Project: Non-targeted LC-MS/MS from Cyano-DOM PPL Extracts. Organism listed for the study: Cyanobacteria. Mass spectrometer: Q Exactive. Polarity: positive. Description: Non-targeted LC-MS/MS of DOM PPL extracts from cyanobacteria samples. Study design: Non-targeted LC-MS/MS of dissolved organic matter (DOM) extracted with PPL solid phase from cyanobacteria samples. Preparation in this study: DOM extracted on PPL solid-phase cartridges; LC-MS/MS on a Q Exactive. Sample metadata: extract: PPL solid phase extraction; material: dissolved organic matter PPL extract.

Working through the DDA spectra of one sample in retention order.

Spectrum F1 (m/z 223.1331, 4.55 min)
strong (>30%): 107.0858 [C8H11+] 125.0961 [C8H13O+] 223.1331 [C13H19O3+ (precursor)] 83.0856 [C6H11+] 181.1221 [C11H17O2+] 163.1116 [C11H15O+] 205.1221 [C13H17O2+]
medium (5-30%): 111.0443 [C6H7O2+] 97.0287 [C5H5O2+] 159.1168 [C12H15+] 119.0857 [C9H11+] 177.1271 [C12H17O+] 165.0909 [C10H13O2+] 121.1012 [C9H13+]
-> The ion is C13H19O3+. Estimated probability 1.00.

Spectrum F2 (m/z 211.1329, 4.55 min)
strong (>30%): 99.0443 [C5H7O2+] 95.0493 [C6H7O+] 169.1221 [C10H17O2+]
medium (5-30%): 109.0650 [C7H9O+] 151.1117 [C10H15O+] 153.0909 [C9H13O2+] 135.0803 [C9H11O+] 211.1317 [C12H19O3+ (precursor)] 193.1220 [C12H17O2+] 71.0491 [C4H7O+] 133.1010 [C10H13+] 93.0701 [C7H9+] 107.0857 [C8H11+] 175.1116 [C12H15O+]
-> The ion is C12H19O3+. Estimated probability 1.00.

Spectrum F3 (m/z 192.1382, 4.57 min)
strong (>30%): 192.1379 [C12H18NO+ (precursor)] 133.0646 [C9H9O+]
medium (5-30%): 58.0653 [C3H8N+] 105.0701 [C8H9+]
weak (<5%): 128.0192
-> The ion is C12H18NO+. Estimated probability 0.91.
Chance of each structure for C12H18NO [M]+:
- (4-acetylphenyl)methyl-trimethylazanium, CC(=O)c1ccc(C[N+](C)(C)C)cc1: 0.30
- not listed: 0.70

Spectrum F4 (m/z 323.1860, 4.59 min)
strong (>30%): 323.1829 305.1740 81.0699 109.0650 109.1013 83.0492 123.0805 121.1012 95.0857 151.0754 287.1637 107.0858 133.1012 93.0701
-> No annotation.

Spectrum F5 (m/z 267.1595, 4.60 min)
strong (>30%): 249.1488 [C15H21O3+] 267.1591 [C15H23O4+ (precursor)] 231.1380 [C15H19O2+] 109.1014 [C8H13+] 203.1432 [C14H19O+] 123.0805 [C8H11O+] 81.0700 [C6H9+] 121.1012 [C9H13+] 95.0857 [C7H11+] 107.0858 [C8H11+] 191.1064 [C12H15O2+] 189.1273 [C13H17O+] 221.1536 [C14H21O2+] 119.0856 [C9H11+]
-> The ion is C15H23O4+. Likely class: Prenol lipids. Estimated probability 1.00.

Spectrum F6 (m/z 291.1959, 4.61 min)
strong (>30%): 291.1957 [C18H27O3+ (precursor)] 273.1851 [C18H25O2+] 233.1537 [C15H21O2+] 109.0650 [C7H9O+]
medium (5-30%): 93.0702 [C7H9+] 151.0753 [C9H11O2+] 107.0858 [C8H11+] 95.0858 [C7H11+] 145.1014 [C11H13+] 81.0700 [C6H9+] 119.0856 [C9H11+] 147.1170 [C11H15+] 109.1014 [C8H13+] 135.0804 [C9H11O+]
-> The ion is C18H27O3+. Estimated probability 1.00.

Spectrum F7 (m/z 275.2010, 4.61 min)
strong (>30%): 275.2004 [C18H27O2+ (precursor)]
medium (5-30%): 133.1011 [C10H13+] 147.1168 [C11H15+] 105.0701 [C8H9+] 121.1012 [C9H13+] 257.1896 [C18H25O+] 109.1014 [C8H13+] 119.0856 [C9H11+] 93.0701 [C7H9+] 95.0857 [C7H11+] 199.1480 [C15H19+] 159.1167 [C12H15+] 107.0858 [C8H11+] 145.1012 [C11H13+]
-> The ion is C18H27O2+. Estimated probability 1.00.

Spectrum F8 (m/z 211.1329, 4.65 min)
strong (>30%): 151.1118 [C10H15O+] 99.0443 [C5H7O2+] 125.0961 [C8H13O+] 193.1221 [C12H17O2+] 107.0858 [C8H11+]
medium (5-30%): 109.1014 [C8H13+] 95.0493 [C6H7O+] 169.1222 [C10H17O2+] 211.1327 [C12H19O3+ (precursor)] 133.1011 [C10H13+] 109.0650 [C7H9O+] 153.0910 [C9H13O2+] 93.0701 [C7H9+] 71.0492 [C4H7O+]
-> C12H19O3+; most likely C12H18O3 as [M+H]+. No structure assigned. Estimated probability 0.74.

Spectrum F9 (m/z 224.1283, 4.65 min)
strong (>30%): 224.1282 [C12H18NO3+ (precursor)] 165.0546 [C9H9O3+]
medium (5-30%): 159.9691 113.9639 93.0701 [C7H9+] 141.9586 121.0649 [C8H9O+] 58.0653 [C3H8N+] 131.9743 60.0809 [C3H10N+] 79.0543 [C6H7+]
weak (<5%): 119.0493 [C8H7O+] 200.9721 91.0544 [C7H7+]
-> The ion is C12H18NO3+. Estimated probability 1.00.

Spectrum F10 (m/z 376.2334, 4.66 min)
strong (>30%): 97.0651 [C6H9O+] 74.0965 123.0806 [C8H11O+] 99.0443 [C5H7O2+] 101.0600 [C5H9O2+] 115.0756 [C6H11O2+] 95.0858 [C7H11+] 113.0599 [C6H9O2+] 137.0961 [C9H13O+] 109.0651 [C7H9O+] 109.1014 [C8H13+] 341.1962 [C18H29O6+] 169.0860 [C9H13O3+] 199.0963 [C10H15O4+]
-> The ion is C18H34NO7+. Estimated probability 0.98.

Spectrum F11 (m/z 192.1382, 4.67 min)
strong (>30%): 192.1380 [C12H18NO+ (precursor)] 133.0647 [C9H9O+]
medium (5-30%): 58.0653 [C3H8N+] 105.0701 [C8H9+]
weak (<5%): 128.0192
-> The ion is C12H18NO+. Estimated probability 0.91.
Chance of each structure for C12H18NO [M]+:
- (4-acetylphenyl)methyl-trimethylazanium, CC(=O)c1ccc(C[N+](C)(C)C)cc1: 0.30
- not listed: 0.70

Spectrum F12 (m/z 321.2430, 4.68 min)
strong (>30%): 81.0700 [C6H9+] 257.1284 303.1330 95.0858 [C7H11+] 107.0857 [C8H11+] 215.1066 121.1012 [C9H13+] 303.1606 93.0701 [C7H9+] 109.1014 [C8H13+] 119.0855 [C9H11+] 123.1168 [C9H15+] 109.0650 [C7H9O+] 123.0805 [C8H11O+]
-> C20H33O3+; most likely C20H32O3 as [M+H]+. No structure assigned. Estimated probability 0.98.
Chance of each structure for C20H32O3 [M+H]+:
- CC1=CC(=O)CC2C1(C)CCC(C)C2(C)CCC(C)CC(=O)O: 0.32
- not listed: 0.68

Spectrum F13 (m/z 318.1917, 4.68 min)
strong (>30%): 99.0443 [C5H7O2+] 157.0859 [C8H13O3+] 97.0651 [C6H9O+]
medium (5-30%): 115.0755 [C6H11O2+] 318.1913 [C15H28NO6+ (precursor)] 101.0600 [C5H9O2+] 95.0858 [C7H11+]
weak (<5%): 109.0650 [C7H9O+] 57.0337 [C3H5O+] 123.0805 55.0544 169.0857 73.0648
-> The ion is C15H28NO6+. Estimated probability 0.98.

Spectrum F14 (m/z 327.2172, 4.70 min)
strong (>30%): 291.1953 [C18H27O3+] 309.2058 [C18H29O4+] 273.1848 [C18H25O2+]
medium (5-30%): 81.0700 [C6H9+] 93.0701 [C7H9+] 123.0805 [C8H11O+] 95.0858 [C7H11+] 107.0858 [C8H11+] 217.1588 67.0542 [C5H7+] 109.0650 [C7H9O+] 131.0853 [C10H11+] 149.0960 [C10H13O+] 119.0856 [C9H11+]
-> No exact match. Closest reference: FA 18:2;O3 ([M+H-H2O]+ 311.2217), shifted by +15.9949 (+O). That gives C18H31O5+. The formula is firmer than the structure.

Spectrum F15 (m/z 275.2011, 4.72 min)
strong (>30%): 275.2005 [C18H27O2+ (precursor)]
medium (5-30%): 147.1169 [C11H15+] 133.1011 [C10H13+] 119.0856 [C9H11+] 105.0701 [C8H9+] 257.1899 [C18H25O+] 95.0858 [C7H11+] 107.0858 [C8H11+] 159.1169 [C12H15+] 93.0701 [C7H9+] 145.1011 [C11H13+] 81.0700 [C6H9+] 131.0856 [C10H11+] 121.1013 [C9H13+]
-> The ion is C18H27O2+. Likely class: Fatty Acyls. Estimated probability 1.00.

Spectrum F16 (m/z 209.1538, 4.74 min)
strong (>30%): 111.0443 [C6H7O2+] 149.0961 [C10H13O+] 121.1013 [C9H13+] 123.0805 [C8H11O+] 191.1065 84.9598
medium (5-30%): 151.1117 [C10H15O+] 133.1011 [C10H13+] 163.1117 [C11H15O+] 99.0443 [C5H7O2+] 209.1539 [C13H21O2+ (precursor)] 71.0492 [C4H7O+] 109.0651 [C7H9O+] 109.1014 [C8H13+]
-> The ion is C13H21O2+. Estimated probability 1.00.

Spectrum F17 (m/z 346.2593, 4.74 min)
strong (>30%): 275.2007 [C18H27O2+] 74.0965 249.1848 [C16H25O2+] 293.2106 [C18H29O3+]
medium (5-30%): 329.1600 231.1744 [C16H23O+] 123.0805 [C8H11O+] 311.1494 97.0651 [C6H9O+] 121.1013 [C9H13+] 95.0857 [C7H11+] 109.1014 [C8H13+] 113.0600 [C6H9O2+] 125.0962 [C8H13O+]
-> The ion is C18H36NO5+. Estimated probability 0.99.

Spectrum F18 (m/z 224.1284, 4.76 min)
strong (>30%): 224.1282 [C12H18NO3+ (precursor)] 165.0545 [C9H9O3+]
medium (5-30%): 159.9691 93.0701 [C7H9+] 141.9586 113.9638 121.0649 [C8H9O+] 58.0653 [C3H8N+] 60.0809 [C3H10N+] 79.0543 [C6H7+] 131.9742
weak (<5%): 119.0492 [C8H7O+] 200.9720 182.9850
-> The ion is C12H18NO3+. Estimated probability 1.00.

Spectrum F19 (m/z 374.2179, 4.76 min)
strong (>30%): 74.0965
medium (5-30%): 123.0805 [C8H11O+] 339.1819 [C18H27O6+] 169.0858 [C9H13O3+] 97.0651 [C6H9O+] 109.0650 [C7H9O+] 111.0806 [C7H11O+] 321.1712 [C18H25O5+] 113.0598 [C6H9O2+] 95.0494 [C6H7O+] 299.1494 [C15H23O6+] 99.0443 [C5H7O2+] 153.0912 [C9H13O2+] 139.0751 [C8H11O2+]
-> The ion is C18H32NO7+. Estimated probability 0.93.

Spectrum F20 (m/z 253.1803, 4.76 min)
strong (>30%): 125.0961 [C8H13O+] 111.0806 [C7H11O+] 85.0649 [C5H9O+] 253.1797 [C15H25O3+ (precursor)]
medium (5-30%): 235.1692 [C15H23O2+] 177.1271 [C12H17O+] 99.0443 [C5H7O2+] 217.1587 [C15H21O+] 195.1376 [C12H19O2+] 107.0858 [C8H11+] 135.1167 [C10H15+] 99.0807 [C6H11O+] 97.0650 [C6H9O+] 93.0701 [C7H9+]
-> The ion is C15H25O3+. Estimated probability 1.00.

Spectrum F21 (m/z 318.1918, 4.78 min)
strong (>30%): 97.0651 [C6H9O+] 101.0601 [C5H9O2+] 99.0443 [C5H7O2+] 115.0756 [C6H11O2+]
medium (5-30%): 157.0860 [C8H13O3+] 123.0806 [C8H11O+] 137.0960 [C9H13O+] 113.0599 [C6H9O2+] 95.0858 [C7H11+] 301.1645 [C15H25O6+] 155.1066 [C9H15O2+] 59.0493 [C3H7O+] 111.0807 [C7H11O+] 125.0597 [C7H9O2+]
-> The ion is C15H28NO6+. Estimated probability 0.98.

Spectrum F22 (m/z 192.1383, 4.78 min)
strong (>30%): 192.1381 [C12H18NO+ (precursor)] 133.0648 [C9H9O+]
medium (5-30%): 58.0653 [C3H8N+] 105.0702 [C8H9+]
weak (<5%): 128.0193
-> The ion is C12H18NO+. Estimated probability 0.91.
Chance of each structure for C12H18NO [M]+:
- (4-acetylphenyl)methyl-trimethylazanium, CC(=O)c1ccc(C[N+](C)(C)C)cc1: 0.30
- not listed: 0.70

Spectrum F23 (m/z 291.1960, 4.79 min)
strong (>30%): 291.1951 [C18H27O3+ (precursor)] 273.1848 [C18H25O2+]
medium (5-30%): 99.0807 [C6H11O+] 85.0649 [C5H9O+] 81.0700 [C6H9+] 175.1117 [C12H15O+] 255.1742 [C18H23O+] 95.0859 [C7H11+] 93.0701 [C7H9+] 145.1012 [C11H13+] 71.0856 [C5H11+] 109.1014 [C8H13+] 131.0855 [C10H11+] 127.0864
-> The ion is C18H27O3+. Estimated probability 1.00.

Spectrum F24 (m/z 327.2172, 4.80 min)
strong (>30%): 291.1955 [C18H27O3+] 309.2062 [C18H29O4+] 273.1851 [C18H25O2+] 99.0807 [C6H11O+] 131.0855 [C10H11+]
medium (5-30%): 71.0856 175.1118 [C12H15O+] 149.0962 [C10H13O+] 177.0911 95.0858 [C7H11+] 81.0700 [C6H9+] 121.1014 [C9H13+] 93.0702 [C7H9+] 107.0858 [C8H11+]
-> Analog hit: FA 18:2;O3 | [M+H-H2O]+ | delta +15.9949 | +O. That gives C18H31O5+. Most simply an extra oxygen (hydroxylated or oxidized form), position undetermined. The scaffold is a hypothesis.

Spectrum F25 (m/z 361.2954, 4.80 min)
strong (>30%): 81.0700 [C6H9+] 123.1169 [C9H15+] 121.1013 [C9H13+] 109.1014 [C8H13+] 95.0858 [C7H11+] 307.2633 [C20H35O2+] 85.0649 [C5H9O+] 149.1325 [C11H17+] 107.0858 [C8H11+] 135.1167 [C10H15+] 99.0807 [C6H11O+] 93.0701 [C7H9+] 325.2740 [C20H37O3+] 189.1635 [C14H21+]
-> C20H41O5+; most likely C20H40O5 as [M+H]+. No structure assigned. Estimated probability 0.95.

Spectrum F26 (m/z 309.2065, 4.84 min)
strong (>30%): 291.1951 [C18H27O3+] 273.1850 [C18H25O2+] 309.2048 [C18H29O4+ (precursor)] 99.0807 [C6H11O+] 71.0855 123.0805 [C8H11O+] 81.0700 [C6H9+] 93.0701 [C7H9+] 141.1272 95.0858 [C7H11+] 175.1118 [C12H15O+] 107.0858 [C8H11+] 67.0543 [C5H7+] 109.1014 [C8H13+]
-> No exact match. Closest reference: FA 18:2;O3 ([M+H-2H2O]+ 293.2111), shifted by +15.9949 (+O). Ion formula C18H29O4+. The link is tentative. Possibly an in-source product of F24.

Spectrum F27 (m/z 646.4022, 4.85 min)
strong (>30%): 89.0599 [C4H9O2+] 99.0444 [C5H7O2+] 133.0859 [C6H13O3+]
medium (5-30%): 99.0808 [C6H11O+] 177.1121 [C8H17O4+] 87.0442 [C4H7O2+] 629.3754 [C29H57O14+] 73.0285 [C3H5O2+] 391.2335 117.0549 [C5H9O3+] 347.2076 [C17H31O7+] 81.0700 [C6H9+] 143.1067 [C8H15O2+] 435.2572
-> C29H60NO14+; most likely C29H56O14 as [M+NH4]+. No structure assigned. Estimated probability 0.97.
Chance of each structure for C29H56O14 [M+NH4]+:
- C#CCOCCOCCOCCOCCOCCOCCOCCOCCOCCOCCOCCOCCOCCO: 0.21
- not listed: 0.79

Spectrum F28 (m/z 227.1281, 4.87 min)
strong (>30%): 227.1277 [C12H19O4+ (precursor)] 163.1116 [C11H15O+] 135.1167 [C10H15+]
medium (5-30%): 95.0857 [C7H11+] 145.1012 [C11H13+] 181.1221 [C11H17O2+] 93.0701 [C7H9+] 107.0858 [C8H11+] 121.1012 [C9H13+] 81.0700 [C6H9+] 169.0858 [C9H13O3+] 83.0856 [C6H11+] 79.0543 [C6H7+] 119.0856 [C9H11+]
-> The ion is C12H19O4+. Estimated probability 1.00.

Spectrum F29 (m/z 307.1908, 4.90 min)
strong (>30%): 151.0753 [C9H11O2+] 207.1378 [C13H19O2+] 307.1905 [C18H27O4+ (precursor)]
medium (5-30%): 189.1272 [C13H17O+] 289.1795 [C18H25O3+] 123.0805 [C8H11O+] 81.0700 [C6H9+] 109.1014 [C8H13+] 109.0650 [C7H9O+] 95.0857 [C7H11+] 271.1689 [C18H23O2+] 121.1013 [C9H13+] 107.0858 [C8H11+] 113.0599 [C6H9O2+]
-> The ion is C18H27O4+. Estimated probability 0.96.

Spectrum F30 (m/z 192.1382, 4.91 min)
strong (>30%): 192.1379 [C12H18NO+ (precursor)] 133.0647 [C9H9O+]
medium (5-30%): 58.0653 [C3H8N+] 105.0701 [C8H9+]
weak (<5%): 128.0192
-> The ion is C12H18NO+. Estimated probability 0.91.
Chance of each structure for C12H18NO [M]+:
- (4-acetylphenyl)methyl-trimethylazanium, CC(=O)c1ccc(C[N+](C)(C)C)cc1: 0.30
- not listed: 0.70

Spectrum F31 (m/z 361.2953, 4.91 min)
strong (>30%): 81.0700 [C6H9+] 109.1014 [C8H13+] 123.1169 [C9H15+] 95.0857 [C7H11+] 121.1012 [C9H13+] 107.0858 [C8H11+] 93.0701 [C7H9+] 307.2634 [C20H35O2+] 85.0649 [C5H9O+] 149.1324 [C11H17+] 147.1169 [C11H15+] 135.1168 [C10H15+] 119.0856 [C9H11+] 69.0699 [C5H9+]
-> C20H41O5+; most likely C20H40O5 as [M+H]+. No structure assigned. Estimated probability 0.93.

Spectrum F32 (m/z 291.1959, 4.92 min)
strong (>30%): 291.1958 [C18H27O3+ (precursor)] 273.1849 [C18H25O2+] 151.0754
medium (5-30%): 255.1743 [C18H23O+] 95.0857 [C7H11+] 81.0700 [C6H9+] 109.0650 [C7H9O+] 207.1380 107.0857 [C8H11+] 93.0702 [C7H9+] 121.1013 [C9H13+] 111.0807 147.1167 [C11H15+] 131.0855 [C10H11+]
-> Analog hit: Medrysone | CC(=O)C1CCC2C3CC(C)C4=CC(=O)CCC4(C)C3C(O)CC12C | [M+H]+ | delta -54.0470 | -C4H6. That gives C18H26O3 ([M+H]+). The scaffold is a hypothesis.

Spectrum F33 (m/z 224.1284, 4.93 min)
strong (>30%): 224.1283 [C12H18NO3+ (precursor)] 165.0546 [C9H9O3+]
medium (5-30%): 93.0701 [C7H9+] 159.9691 121.0649 [C8H9O+] 141.9587 113.9639 109.1015 [C8H13+] 58.0653 [C3H8N+] 79.0543 [C6H7+] 98.0603 [C5H8NO+] 60.0809 [C3H10N+]
weak (<5%): 119.0493 [C8H7O+] 131.9741
-> The ion is C12H18NO3+. Estimated probability 1.00.
